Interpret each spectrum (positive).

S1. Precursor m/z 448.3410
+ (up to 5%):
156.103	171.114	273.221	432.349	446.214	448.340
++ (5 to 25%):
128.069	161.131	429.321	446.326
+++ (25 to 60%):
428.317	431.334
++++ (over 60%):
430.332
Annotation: Composition C27H46NO4+; not identified further. Likely class: Steroids and steroid derivatives. Observed at 3.9 min.
Peak formulas, by exact mass: 448.340 C27H46NO4+ precursor; 430.332 C27H44NO3+ loss of H2O; 273.221 C19H29O+; 161.131 C12H17+; 128.069 C6H10NO2+

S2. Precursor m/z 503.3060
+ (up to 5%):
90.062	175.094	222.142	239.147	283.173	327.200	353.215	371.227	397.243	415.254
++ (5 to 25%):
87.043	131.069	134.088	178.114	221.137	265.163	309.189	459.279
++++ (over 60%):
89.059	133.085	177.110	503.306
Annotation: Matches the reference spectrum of undecaethylene glycol. Formula C22H46O12, ion [M+H]+, structure OCCOCCOCCOCCOCCOCCOCCOCCOCCOCCOCCO. Stereochemistry is not determined. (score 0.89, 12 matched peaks). Observed at 2.8 min.
Peak formulas, by exact mass: 503.306 C22H47O12+ precursor; 327.200 C14H31O8+ (piece *OCCOCCOCCOCCOCCOCCOCCO); 283.173 C12H27O7+ (piece *OCCOCCOCCOCCOCCOCCO); 265.163 C12H25O6+ (piece *CCOCCOCCOCCOCCOCCO); 239.147 C10H23O6+ (piece *OCCOCCOCCOCCOCCO); 221.137 C10H21O5+ (piece *CCOCCOCCOCCOCCO); 177.110 C8H17O4+ (piece *CCOCCOCCOCCO); 175.094 C8H15O4+; 133.085 C6H13O3+ (piece *CCOCCOCCO); 131.069 C6H11O3+; 89.059 C4H9O2+ (piece *CCOCCO); 87.043 C4H7O2+

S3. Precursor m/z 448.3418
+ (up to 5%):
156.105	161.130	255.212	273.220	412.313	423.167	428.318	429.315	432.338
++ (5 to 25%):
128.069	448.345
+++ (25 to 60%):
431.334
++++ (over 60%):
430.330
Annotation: Composition C27H46NO4+; not identified further. Likely class: Steroids and steroid derivatives. Observed at 3.7 min.
Peak formulas, by exact mass: 430.330 C27H44NO3+ loss of H2O; 128.069 C6H10NO2+

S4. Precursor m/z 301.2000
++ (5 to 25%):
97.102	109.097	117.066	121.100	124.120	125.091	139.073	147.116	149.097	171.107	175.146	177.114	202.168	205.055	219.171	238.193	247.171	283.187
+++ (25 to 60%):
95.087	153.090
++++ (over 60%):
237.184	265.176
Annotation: Composition C16H29O5+; not identified further. Observed at 4.3 min.
Peak formulas, by exact mass: 283.187 C16H27O4+ loss of H2O; 265.176 C16H25O3+ loss of 2 H2O; 237.184 C15H25O2+ loss of CH2O2 + H2O; 219.171 C15H23O+ loss of CH6O4; 175.146 C13H19+; 153.090 C9H13O2+; 147.116 C11H15+; 139.073 C8H11O2+; 121.100 C9H13+

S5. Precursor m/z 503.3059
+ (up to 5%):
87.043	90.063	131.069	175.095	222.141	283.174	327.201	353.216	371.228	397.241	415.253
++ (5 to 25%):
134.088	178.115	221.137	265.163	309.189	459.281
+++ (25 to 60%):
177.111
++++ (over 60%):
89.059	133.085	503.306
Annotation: Neutral formula C22H46O12 ([M+H]+); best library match undecaethylene glycol, SMILES OCCOCCOCCOCCOCCOCCOCCOCCOCCOCCOCCO. Class: Organic oxygen compounds / Organooxygen compounds. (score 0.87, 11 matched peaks). Observed at 2.8 min.
Peak formulas, by exact mass: 503.306 C22H47O12+ precursor; 327.201 C14H31O8+ (piece *OCCOCCOCCOCCOCCOCCOCCO); 283.174 C12H27O7+ (piece *OCCOCCOCCOCCOCCOCCO); 265.163 C12H25O6+ (piece *CCOCCOCCOCCOCCOCCO); 221.137 C10H21O5+ (piece *CCOCCOCCOCCOCCO); 177.111 C8H17O4+ (piece *CCOCCOCCOCCO); 175.095 C8H15O4+; 133.085 C6H13O3+ (piece *CCOCCOCCO); 131.069 C6H11O3+; 89.059 C4H9O2+ (piece *CCOCCO); 87.043 C4H7O2+

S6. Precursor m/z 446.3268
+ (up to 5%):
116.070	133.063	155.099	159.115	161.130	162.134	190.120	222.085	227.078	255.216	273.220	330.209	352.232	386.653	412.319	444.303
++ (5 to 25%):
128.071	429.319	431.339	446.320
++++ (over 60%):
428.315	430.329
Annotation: Composition C27H44NO4+; not identified further. Likely class: Steroids and steroid derivatives. Observed at 3.9 min.
Peak formulas, by exact mass: 446.320 C27H44NO4+ precursor; 428.315 C27H42NO3+ loss of H2O; 128.071 C6H10NO2+

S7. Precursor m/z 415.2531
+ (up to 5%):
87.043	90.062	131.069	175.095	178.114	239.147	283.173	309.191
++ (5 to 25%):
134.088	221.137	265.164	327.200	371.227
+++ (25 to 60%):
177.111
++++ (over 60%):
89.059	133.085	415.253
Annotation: Neutral formula C18H38O10 ([M+H]+); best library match Nonaethylene glycol, SMILES OCCOCCOCCOCCOCCOCCOCCOCCOCCO. Observed at 2.6 min.
Peak formulas, by exact mass: 415.253 C18H39O10+ precursor; 371.227 C16H35O9+ loss of C2H4O; 327.200 C14H31O8+ (piece *OCCOCCOCCOCCOCCOCCOCCO); 309.191 C14H29O7+ (piece *CCOCCOCCOCCOCCOCCOCCO); 283.173 C12H27O7+ (piece *OCCOCCOCCOCCOCCOCCO); 265.164 C12H25O6+ (piece *CCOCCOCCOCCOCCOCCO); 239.147 C10H23O6+ (piece *OCCOCCOCCOCCOCCO); 221.137 C10H21O5+ (piece *CCOCCOCCOCCOCCO); 177.111 C8H17O4+ (piece *CCOCCOCCOCCO); 175.095 C8H15O4+; 133.085 C6H13O3+ (piece *CCOCCOCCO); 131.069 C6H11O3+; 89.059 C4H9O2+ (piece *CCOCCO); 87.043 C4H7O2+

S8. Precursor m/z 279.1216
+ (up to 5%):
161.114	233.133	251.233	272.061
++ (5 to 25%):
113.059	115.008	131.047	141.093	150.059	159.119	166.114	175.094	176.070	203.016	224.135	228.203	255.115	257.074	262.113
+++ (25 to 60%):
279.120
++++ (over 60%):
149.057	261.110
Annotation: Composition C15H19O5+; not identified further. Observed at 3.6 min.
Peak formulas, by exact mass: 279.120 C15H19O5+ precursor; 261.110 C15H17O4+ loss of H2O; 175.094 C8H15O4+; 149.057 C9H9O2+; 131.047 C9H7O+; 113.059 C6H9O2+

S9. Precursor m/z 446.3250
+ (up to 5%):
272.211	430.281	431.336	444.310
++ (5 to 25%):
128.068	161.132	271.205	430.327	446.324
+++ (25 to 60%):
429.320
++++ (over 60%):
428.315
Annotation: Composition C27H44NO4+; not identified further. Likely class: Steroids and steroid derivatives. Observed at 3.9 min.
Peak formulas, by exact mass: 446.324 C27H44NO4+ precursor; 428.315 C27H42NO3+ loss of H2O; 271.205 C19H27O+; 161.132 C12H17+

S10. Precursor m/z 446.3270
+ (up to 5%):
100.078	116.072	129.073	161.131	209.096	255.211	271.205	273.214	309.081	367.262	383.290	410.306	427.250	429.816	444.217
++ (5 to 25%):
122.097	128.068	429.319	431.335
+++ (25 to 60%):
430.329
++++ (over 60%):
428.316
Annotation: Composition C27H44NO4+; not identified further. Likely class: Steroids and steroid derivatives. Observed at 3.9 min.
Peak formulas, by exact mass: 428.316 C27H42NO3+ loss of H2O; 383.290 C26H39O2+ loss of CH5NO2; 128.068 C6H10NO2+

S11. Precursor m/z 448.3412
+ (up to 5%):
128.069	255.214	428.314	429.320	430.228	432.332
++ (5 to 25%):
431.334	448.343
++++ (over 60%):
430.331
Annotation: Composition C27H46NO4+; not identified further. Observed at 3.7 min.
Peak formulas, by exact mass: 448.343 C27H46NO4+ precursor; 430.331 C27H44NO3+ loss of H2O; 128.069 C6H10NO2+

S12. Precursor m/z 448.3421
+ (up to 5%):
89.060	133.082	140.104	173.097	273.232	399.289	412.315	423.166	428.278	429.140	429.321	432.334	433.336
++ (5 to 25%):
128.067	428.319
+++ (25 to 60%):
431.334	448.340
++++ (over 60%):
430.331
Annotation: Composition C27H46NO4+; not identified further. Likely class: Steroids and steroid derivatives. Observed at 3.7 min.
Peak formulas, by exact mass: 448.340 C27H46NO4+ precursor; 430.331 C27H44NO3+ loss of H2O

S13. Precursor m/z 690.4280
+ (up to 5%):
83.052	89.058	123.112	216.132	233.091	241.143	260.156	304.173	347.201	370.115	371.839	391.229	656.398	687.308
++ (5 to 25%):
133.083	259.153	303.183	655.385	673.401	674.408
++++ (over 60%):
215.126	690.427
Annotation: C31H64NO15+; most likely C31H60O15 as [M+NH4]+. No structure assigned. Observed at 3.9 min.
Ranked candidates for C31H60O15 [M+NH4]+: O=C(O)CCCCCCCC(=O)OCCOCCOCCOCCOCCOCCOCCOCCOCCOCCOCCO (in silico) 0.19; something else 0.81
Peak formulas, by exact mass: 690.427 C31H64NO15+ precursor; 673.401 C31H61O15+ loss of NH3; 655.385 C31H59O14+ loss of H2O + NH3; 304.173 C14H26NO6+; 259.153 C13H23O5+; 215.126 C11H19O4+; 89.058 C4H9O2+

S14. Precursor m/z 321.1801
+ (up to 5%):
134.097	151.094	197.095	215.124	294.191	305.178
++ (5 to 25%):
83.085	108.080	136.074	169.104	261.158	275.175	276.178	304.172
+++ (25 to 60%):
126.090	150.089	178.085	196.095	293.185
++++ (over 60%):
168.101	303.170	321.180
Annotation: Composition C17H25N2O4+; not identified further. Observed at 3.5 min.
Peak formulas, by exact mass: 321.180 C17H25N2O4+ precursor; 303.170 C17H23N2O3+ loss of H2O; 293.185 C16H25N2O3+ loss of CO; 275.175 C16H23N2O2+ loss of CH2O2; 261.158 C15H21N2O2+ loss of C2H4O2; 196.095 C10H14NO3+; 178.085 C10H12NO2+; 168.101 C9H14NO2+; 150.089 C9H12NO+; 136.074 C8H10NO+; 126.090 C7H12NO+; 108.080 C7H10N+; 83.085 C6H11+

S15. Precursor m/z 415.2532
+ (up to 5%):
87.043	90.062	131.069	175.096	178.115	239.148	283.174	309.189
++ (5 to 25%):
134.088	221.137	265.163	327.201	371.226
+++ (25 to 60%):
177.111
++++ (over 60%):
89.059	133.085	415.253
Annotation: [M+H]+, C18H38O10, OCCOCCOCCOCCOCCOCCOCCOCCOCCO, Nonaethylene glycol [level 2] Stereochemistry is not determined. Class: Organic oxygen compounds > Organooxygen compounds. Observed at 2.6 min.
Peak formulas, by exact mass: 415.253 C18H39O10+ precursor; 371.226 C16H35O9+ loss of C2H4O; 327.201 C14H31O8+ (piece *OCCOCCOCCOCCOCCOCCOCCO); 309.189 C14H29O7+ (piece *CCOCCOCCOCCOCCOCCOCCO); 283.174 C12H27O7+ (piece *OCCOCCOCCOCCOCCOCCO); 265.163 C12H25O6+ (piece *CCOCCOCCOCCOCCOCCO); 239.148 C10H23O6+ (piece *OCCOCCOCCOCCOCCO); 221.137 C10H21O5+ (piece *CCOCCOCCOCCOCCO); 177.111 C8H17O4+ (piece *CCOCCOCCOCCO); 175.096 C8H15O4+; 133.085 C6H13O3+ (piece *CCOCCOCCO); 131.069 C6H11O3+; 89.059 C4H9O2+ (piece *CCOCCO); 87.043 C4H7O2+

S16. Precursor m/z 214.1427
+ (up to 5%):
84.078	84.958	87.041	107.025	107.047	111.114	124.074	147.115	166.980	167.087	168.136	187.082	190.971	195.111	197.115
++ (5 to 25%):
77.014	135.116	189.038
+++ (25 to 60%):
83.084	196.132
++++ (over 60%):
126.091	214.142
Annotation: C11H20NO3+; most likely C11H19NO3 as [M+H]+. No structure assigned. Observed at 2.7 min.
Peak formulas, by exact mass: 214.142 C11H20NO3+ precursor; 197.115 C11H17O3+ loss of NH3; 196.132 C11H18NO2+ loss of H2O; 168.136 C10H18NO+ loss of CH2O2; 135.116 C10H15+ loss of CH5NO3; 126.091 C7H12NO+ loss of C4H8O2; 83.084 C6H11+

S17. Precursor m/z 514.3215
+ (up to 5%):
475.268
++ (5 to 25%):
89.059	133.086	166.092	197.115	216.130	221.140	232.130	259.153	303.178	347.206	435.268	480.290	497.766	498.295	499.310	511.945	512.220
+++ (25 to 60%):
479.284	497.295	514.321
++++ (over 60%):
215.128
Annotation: C23H48NO11+; most likely C23H44O11 as [M+NH4]+. No structure assigned. Observed at 3.7 min.
Ranked candidates for C23H44O11 [M+NH4]+: O=C(O)CCCCCCCC(=O)OCCOCCOCCOCCOCCOCCOCCO (in silico) 0.20; something else 0.80
Peak formulas, by exact mass: 514.321 C23H48NO11+ precursor; 497.295 C23H45O11+ loss of NH3; 479.284 C23H43O10+ loss of H2O + NH3; 259.153 C13H23O5+; 232.130 C14H18NO2+; 215.128 C11H19O4+; 197.115 C11H17O3+; 89.059 C4H9O2+

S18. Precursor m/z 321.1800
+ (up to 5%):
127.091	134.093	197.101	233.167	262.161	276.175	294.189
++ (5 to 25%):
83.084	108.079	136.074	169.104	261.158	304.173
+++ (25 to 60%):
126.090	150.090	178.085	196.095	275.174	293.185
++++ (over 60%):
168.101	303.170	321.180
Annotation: Composition C17H25N2O4+; not identified further. Observed at 3.5 min.
Peak formulas, by exact mass: 303.170 C17H23N2O3+ loss of H2O; 293.185 C16H25N2O3+ loss of CO; 275.174 C16H23N2O2+ loss of CH2O2; 261.158 C15H21N2O2+ loss of C2H4O2; 196.095 C10H14NO3+; 178.085 C10H12NO2+; 168.101 C9H14NO2+; 150.090 C9H12NO+; 136.074 C8H10NO+; 126.090 C7H12NO+; 108.079 C7H10N+; 83.084 C6H11+

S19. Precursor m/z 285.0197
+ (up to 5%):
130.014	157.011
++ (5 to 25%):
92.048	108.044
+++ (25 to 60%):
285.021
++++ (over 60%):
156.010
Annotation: Best structure, with high confidence: Sulfachloropyridazine, Nc1ccc(S(=O)(=O)Nc2ccc(Cl)nn2)cc1 (C10H9ClN4O2S, [M+H]+). Likely class: Benzene and substituted derivatives. Observed at 2.7 min.
Ranked candidates for C10H9ClN4O2S [M+H]+: Sulfachloropyridazine, Nc1ccc(S(=O)(=O)Nc2ccc(Cl)nn2)cc1 0.90; Sulfaclozine, Nc1ccc(S(=O)(=O)Nc2cncc(Cl)n2)cc1 0.04; something else 0.06
Peak formulas, by exact mass: 285.021 C10H10ClN4O2S+ precursor; 156.010 C6H6NO2S+ (piece *S(=O)(=O)c1ccc(N)cc1); 108.044 C6H6NO+; 92.048 C6H6N+ (piece *c1ccc(N)cc1)

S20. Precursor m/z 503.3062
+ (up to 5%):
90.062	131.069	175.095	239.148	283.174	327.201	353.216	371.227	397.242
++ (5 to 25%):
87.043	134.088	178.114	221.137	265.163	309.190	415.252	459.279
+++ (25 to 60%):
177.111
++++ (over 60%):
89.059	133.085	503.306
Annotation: Level 2: undecaethylene glycol | C22H46O12 | [M+H]+ | OCCOCCOCCOCCOCCOCCOCCOCCOCCOCCOCCO Stereochemistry is not determined. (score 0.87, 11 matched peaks). Observed at 2.8 min.
Peak formulas, by exact mass: 503.306 C22H47O12+ precursor; 327.201 C14H31O8+ (piece *OCCOCCOCCOCCOCCOCCOCCO); 283.174 C12H27O7+ (piece *OCCOCCOCCOCCOCCOCCO); 265.163 C12H25O6+ (piece *CCOCCOCCOCCOCCOCCO); 239.148 C10H23O6+ (piece *OCCOCCOCCOCCOCCO); 221.137 C10H21O5+ (piece *CCOCCOCCOCCOCCO); 177.111 C8H17O4+ (piece *CCOCCOCCOCCO); 175.095 C8H15O4+; 133.085 C6H13O3+ (piece *CCOCCOCCO); 131.069 C6H11O3+; 89.059 C4H9O2+ (piece *CCOCCO); 87.043 C4H7O2+

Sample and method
Species: Homo sapiens
MS platform: maXis
Study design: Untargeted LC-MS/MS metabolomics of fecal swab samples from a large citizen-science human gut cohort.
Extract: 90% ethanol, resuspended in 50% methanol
Material: feces
Study: AmericanGut3K dataset
MassIVE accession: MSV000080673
